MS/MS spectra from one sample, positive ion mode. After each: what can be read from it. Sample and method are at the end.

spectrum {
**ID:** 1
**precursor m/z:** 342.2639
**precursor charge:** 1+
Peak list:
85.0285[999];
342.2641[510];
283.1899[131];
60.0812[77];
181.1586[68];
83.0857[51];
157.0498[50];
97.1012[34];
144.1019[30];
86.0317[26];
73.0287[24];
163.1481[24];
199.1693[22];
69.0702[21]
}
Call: acylcarnitine; CAR 12:1; C19H35NO4; [M+H]+. RT = 4.3 min.
Peaks: 60.0812 C3H10N+ | 83.0857 C6H11+ | 85.0285 C4H5O2+ | 157.0498 C7H9O4+ (loss of C12H27N) | 181.1586 C12H21O+ (loss of C7H15NO3) | 283.1899 C16H27O4+ (loss of C3H9N) | 342.2641 C19H36NO4+ (precursor)

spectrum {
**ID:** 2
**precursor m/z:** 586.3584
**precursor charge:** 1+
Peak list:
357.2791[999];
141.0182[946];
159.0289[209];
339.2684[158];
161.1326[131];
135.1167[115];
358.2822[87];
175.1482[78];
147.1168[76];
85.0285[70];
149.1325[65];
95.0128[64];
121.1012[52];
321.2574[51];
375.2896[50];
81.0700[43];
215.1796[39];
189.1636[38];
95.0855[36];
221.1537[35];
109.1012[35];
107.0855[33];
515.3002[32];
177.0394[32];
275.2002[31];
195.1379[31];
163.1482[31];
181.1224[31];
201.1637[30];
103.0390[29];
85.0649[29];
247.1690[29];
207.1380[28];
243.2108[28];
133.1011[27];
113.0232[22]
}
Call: C30H52NO10+; most likely C30H48O10 as [M+NH4]+. No structure assigned. Likely class: Steroids and steroid derivatives. RT = 4.3 min.
Peaks: 81.0700 C6H9+ | 85.0285 C4H5O2+ | 95.0128 C5H3O2+ | 121.1012 C9H13+ | 135.1167 C10H15+ | 141.0182 C6H5O4+ | 147.1168 C11H15+ | 149.1325 C11H17+ | 159.0289 C6H7O5+ | 161.1326 C12H17+ | 175.1482 C13H19+ | 321.2574 C24H33+ | 357.2791 C24H37O2+ | 375.2896 C24H39O3+
Possible structures for C30H48O10 [M+NH4]+ (probability): hyodeoxycholate 6-O-(beta-glucuronate), CC(CCC(=O)O)C1CCC2C3CC(OC4OC(C(=O)O)C(O)C(O)C4O)C4CC(O)CCC4(C)C3CCC12C 0.10 | CC(CCC(=O)O)C1CCC2C3C(O)CC4CC(OC5OC(C(=O)O)C(O)C(O)C5O)CCC4(C)C3CCC12C 0.10 | chenodeoxycholoyl-24-O-(beta-glucuronate), CC(CCC(=O)OC1OC(C(=O)O)C(O)C(O)C1O)C1CCC2C3C(O)CC4CC(O)CCC4(C)C3CCC12C 0.05 | deoxycholic acid 3-glucuronide, CC(CCC(=O)O)C1CCC2C3CCC4CC(OC5OC(C(=O)O)C(O)C(O)C5O)CCC4(C)C3CC(O)C12C 0.04 | not listed 0.71

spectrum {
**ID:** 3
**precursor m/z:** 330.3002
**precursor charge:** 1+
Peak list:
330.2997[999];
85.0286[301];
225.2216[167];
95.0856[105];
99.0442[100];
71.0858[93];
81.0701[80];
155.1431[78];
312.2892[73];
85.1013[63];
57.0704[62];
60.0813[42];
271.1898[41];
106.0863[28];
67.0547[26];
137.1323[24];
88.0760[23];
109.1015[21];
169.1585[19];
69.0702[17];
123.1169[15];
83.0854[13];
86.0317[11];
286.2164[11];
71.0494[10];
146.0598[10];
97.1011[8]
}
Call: Composition C19H40NO3+; not identified further. RT = 4.4 min.
Peaks: 57.0704 C4H9+ | 60.0813 C3H10N+ | 67.0547 C5H7+ | 69.0702 C5H9+ | 71.0858 C5H11+ | 81.0701 C6H9+ | 83.0854 C6H11+ | 85.0286 C4H5O2+ | 85.1013 C6H13+ | 88.0760 C4H10NO+ | 95.0856 C7H11+ | 99.0442 C5H7O2+ | 106.0863 C4H12NO2+ | 109.1015 C8H13+ | 123.1169 C9H15+ | 137.1323 C10H17+ (loss of C9H23NO3) | 155.1431 C10H19O+ (loss of C9H21NO2) | 169.1585 C11H21O+ (loss of C8H19NO2) | 225.2216 C15H29O+ (loss of C4H11NO2) | 312.2892 C19H38NO2+ (loss of H2O) | 330.2997 C19H40NO3+ (precursor)

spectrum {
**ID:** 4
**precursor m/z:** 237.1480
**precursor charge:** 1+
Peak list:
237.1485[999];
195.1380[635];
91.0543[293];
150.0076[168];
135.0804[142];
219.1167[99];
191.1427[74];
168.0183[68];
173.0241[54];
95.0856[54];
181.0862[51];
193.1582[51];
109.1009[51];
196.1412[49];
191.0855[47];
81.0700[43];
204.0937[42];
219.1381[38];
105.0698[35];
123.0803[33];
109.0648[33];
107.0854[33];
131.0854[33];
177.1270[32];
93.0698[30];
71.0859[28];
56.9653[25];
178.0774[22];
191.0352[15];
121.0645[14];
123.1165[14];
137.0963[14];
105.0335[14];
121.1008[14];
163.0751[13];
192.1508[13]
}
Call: Composition C14H21O3+; not identified further. RT = 4.4 min.
Peaks: 71.0859 C5H11+ (loss of C9H10O3) | 81.0700 C6H9+ (loss of C8H12O3) | 91.0543 C7H7+ (loss of C7H14O3) | 93.0698 C7H9+ (loss of C7H12O3) | 95.0856 C7H11+ (loss of C7H10O3) | 105.0698 C8H9+ (loss of C6H12O3) | 107.0854 C8H11+ (loss of C6H10O3) | 109.0648 C7H9O+ (loss of C7H12O2) | 109.1009 C8H13+ (loss of C6H8O3) | 123.0803 C8H11O+ (loss of C6H10O2) | 131.0854 C10H11+ (loss of C4H10O3) | 135.0804 C9H11O+ (loss of C5H10O2) | 177.1270 C12H17O+ (loss of C2H4O2) | 181.0862 C10H13O3+ (loss of C4H8) | 191.1427 C13H19O+ (loss of CH2O2) | 193.1582 C13H21O+ (loss of CO2) | 195.1380 C12H19O2+ (loss of C2H2O) | 219.1381 C14H19O2+ (loss of H2O) | 237.1485 C14H21O3+ (precursor)

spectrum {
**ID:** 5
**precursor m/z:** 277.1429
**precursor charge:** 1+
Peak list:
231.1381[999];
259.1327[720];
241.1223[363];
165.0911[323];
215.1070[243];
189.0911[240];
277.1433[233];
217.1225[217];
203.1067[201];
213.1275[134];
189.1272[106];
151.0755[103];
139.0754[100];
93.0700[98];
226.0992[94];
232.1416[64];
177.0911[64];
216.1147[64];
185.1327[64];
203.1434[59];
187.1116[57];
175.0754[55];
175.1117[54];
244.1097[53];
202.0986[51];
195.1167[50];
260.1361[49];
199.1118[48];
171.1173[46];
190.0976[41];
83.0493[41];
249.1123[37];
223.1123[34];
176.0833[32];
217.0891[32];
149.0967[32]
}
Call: Composition C16H21O4+; not identified further. RT = 4.4 min.
Peaks: 83.0493 C5H7O+ (loss of C11H14O3) | 93.0700 C7H9+ (loss of C9H12O4) | 139.0754 C8H11O2+ (loss of C8H10O2) | 151.0755 C9H11O2+ (loss of C7H10O2) | 165.0911 C10H13O2+ (loss of C6H8O2) | 171.1173 C13H15+ (loss of C3H6O4) | 175.0754 C11H11O2+ (loss of C5H10O2) | 175.1117 C12H15O+ (loss of C4H6O3) | 177.0911 C11H13O2+ (loss of C5H8O2) | 185.1327 C14H17+ (loss of C2H4O4) | 187.1116 C13H15O+ (loss of C3H6O3) | 189.0911 C12H13O2+ (loss of C4H8O2) | 189.1272 C13H17O+ (loss of C3H4O3) | 195.1167 C15H15+ (loss of CH6O4) | 199.1118 C14H15O+ (loss of C2H6O3) | 203.1067 C13H15O2+ (loss of C3H6O2) | 203.1434 C14H19O+ (loss of C2H2O3) | 213.1275 C15H17O+ (loss of CH2O2 + H2O) | 215.1070 C14H15O2+ (loss of C2H6O2) | 217.1225 C14H17O2+ (loss of C2H4O2) | 231.1381 C15H19O2+ (loss of CH2O2) | 241.1223 C16H17O2+ (loss of 2 H2O) | 259.1327 C16H19O3+ (loss of H2O) | 277.1433 C16H21O4+ (precursor)

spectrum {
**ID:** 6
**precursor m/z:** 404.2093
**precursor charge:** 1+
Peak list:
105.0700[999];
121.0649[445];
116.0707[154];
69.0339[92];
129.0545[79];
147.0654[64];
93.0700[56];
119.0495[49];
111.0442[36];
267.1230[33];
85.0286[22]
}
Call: C22H30NO6+; most likely C22H26O6 as [M+NH4]+. No structure assigned. RT = 4.4 min.
Peaks: 69.0339 C4H5O+ | 93.0700 C7H9+ | 105.0700 C8H9+ | 119.0495 C8H7O+ | 121.0649 C8H9O+ | 129.0545 C6H9O3+ | 147.0654 C6H11O4+
Possible structures for C22H26O6 [M+NH4]+ (probability): Cc1ccc(C2OC3COC(c4ccc(C)cc4)OC3C(C(O)CO)O2)cc1 0.47 | Cc1ccc(C2OCC(C(O)C(O)C3COC(c4ccc(C)cc4)O3)O2)cc1 0.09 | Cc1ccccc1C1OC2COC(c3ccccc3C)OC2C(C(O)CO)O1 0.04 | Cc1ccc(C2OCC(C3OC(c4ccc(C)cc4)OC3C(O)CO)O2)cc1 0.03 | not listed 0.37

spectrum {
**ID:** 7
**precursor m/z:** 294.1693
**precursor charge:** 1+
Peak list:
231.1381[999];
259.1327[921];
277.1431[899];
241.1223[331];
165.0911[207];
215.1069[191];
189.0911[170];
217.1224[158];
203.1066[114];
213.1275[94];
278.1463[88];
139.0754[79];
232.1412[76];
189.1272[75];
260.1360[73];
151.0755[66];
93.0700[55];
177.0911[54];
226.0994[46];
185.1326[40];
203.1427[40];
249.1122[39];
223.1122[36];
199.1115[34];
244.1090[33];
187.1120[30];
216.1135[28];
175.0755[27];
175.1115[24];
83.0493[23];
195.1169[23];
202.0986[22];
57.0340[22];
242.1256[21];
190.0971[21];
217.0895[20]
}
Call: C16H24NO4+; most likely C16H20O4 as [M+NH4]+. No structure assigned. RT = 4.5 min.
Peaks: 93.0700 C7H9+ | 139.0754 C8H11O2+ (loss of C8H13NO2) | 151.0755 C9H11O2+ (loss of C7H13NO2) | 165.0911 C10H13O2+ (loss of C6H11NO2) | 177.0911 C11H13O2+ (loss of C5H11NO2) | 185.1326 C14H17+ (loss of C2H7NO4) | 189.0911 C12H13O2+ (loss of C4H11NO2) | 189.1272 C13H17O+ (loss of C3H7NO3) | 203.1066 C13H15O2+ (loss of C3H9NO2) | 213.1275 C15H17O+ (loss of CH7NO3) | 215.1069 C14H15O2+ (loss of C2H9NO2) | 217.1224 C14H17O2+ (loss of C2H7NO2) | 231.1381 C15H19O2+ (loss of CH5NO2) | 241.1223 C16H17O2+ (loss of 2 H2O + NH3) | 259.1327 C16H19O3+ (loss of H2O + NH3) | 277.1431 C16H21O4+ (loss of NH3)
Possible structures for C16H20O4 [M+NH4]+ (probability): CC1=C(C)C(=O)C(CCC2(C)CCC(=O)O2)=C(C)C1=O 0.24 | CC(=CCC1=C(C)C(=O)C(C)=C(C)C1=O)CCC(=O)O 0.16 | not listed 0.60

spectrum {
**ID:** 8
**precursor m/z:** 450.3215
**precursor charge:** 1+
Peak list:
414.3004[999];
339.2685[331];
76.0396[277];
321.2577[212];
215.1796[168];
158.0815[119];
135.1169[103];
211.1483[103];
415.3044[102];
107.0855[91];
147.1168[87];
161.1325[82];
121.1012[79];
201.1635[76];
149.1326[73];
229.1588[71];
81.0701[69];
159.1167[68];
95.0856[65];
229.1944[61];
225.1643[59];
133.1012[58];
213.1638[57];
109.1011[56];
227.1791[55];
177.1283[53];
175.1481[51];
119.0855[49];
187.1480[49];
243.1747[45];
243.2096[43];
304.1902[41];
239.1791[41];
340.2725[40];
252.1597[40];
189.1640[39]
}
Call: [M+H]+ of C26H43NO5: Glycoursodeoxycholic acid, CC(CCC(=O)NCC(=O)O)C1CCC2C3C(O)CC4CC(O)CCC4(C)C3CCC12C, or an isomer much like it. RT = 4.5 min.
Peaks: 76.0396 C2H6NO2+ | 81.0701 C6H9+ | 95.0856 C7H11+ | 107.0855 C8H11+ | 109.1011 C8H13+ | 119.0855 C9H11+ | 121.1012 C9H13+ | 133.1012 C10H13+ | 135.1169 C10H15+ | 147.1168 C11H15+ | 149.1326 C11H17+ | 158.0815 C7H12NO3+ | 159.1167 C12H15+ | 161.1325 C12H17+ | 175.1481 C13H19+ | 177.1283 C12H17O+ | 187.1480 C14H19+ | 201.1635 C15H21+ | 211.1483 C16H19+ | 213.1638 C16H21+ | 215.1796 C16H23+ | 225.1643 C17H21+ | 227.1791 C17H23+ | 229.1588 C16H21O+ | 229.1944 C17H25+ | 239.1791 C18H23+ | 243.1747 C17H23O+ | 304.1902 C18H26NO3+ (loss of C8H18O2) | 321.2577 C24H33+ (loss of C2H11NO5) | 339.2685 C24H35O+ (loss of C2H9NO4) | 414.3004 C26H40NO3+ (loss of 2 H2O)
Possible structures for C26H43NO5 [M+H]+ (probability): glycodeoxycholic acid, CC(CCC(=O)NCC(=O)O)C1CCC2C3CCC4CC(O)CCC4(C)C3CC(O)C12C 0.30 | Glycoursodeoxycholic acid, CC(CCC(=O)NCC(=O)O)C1CCC2C3C(O)CC4CC(O)CCC4(C)C3CCC12C 0.11 | not listed 0.59

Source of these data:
Species: Homo sapiens
MS platform: Q Exactive
Study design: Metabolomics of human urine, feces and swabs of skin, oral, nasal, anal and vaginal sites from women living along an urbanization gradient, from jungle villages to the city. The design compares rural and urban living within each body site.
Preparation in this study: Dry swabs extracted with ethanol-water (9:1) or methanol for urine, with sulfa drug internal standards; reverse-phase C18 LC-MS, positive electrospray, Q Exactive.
Sample metadata: extract: methanol; material: urine; clinical group: healthy; method: C18 positive ESI, Q Exactive
Title: Amerindians UrbanizationGradient
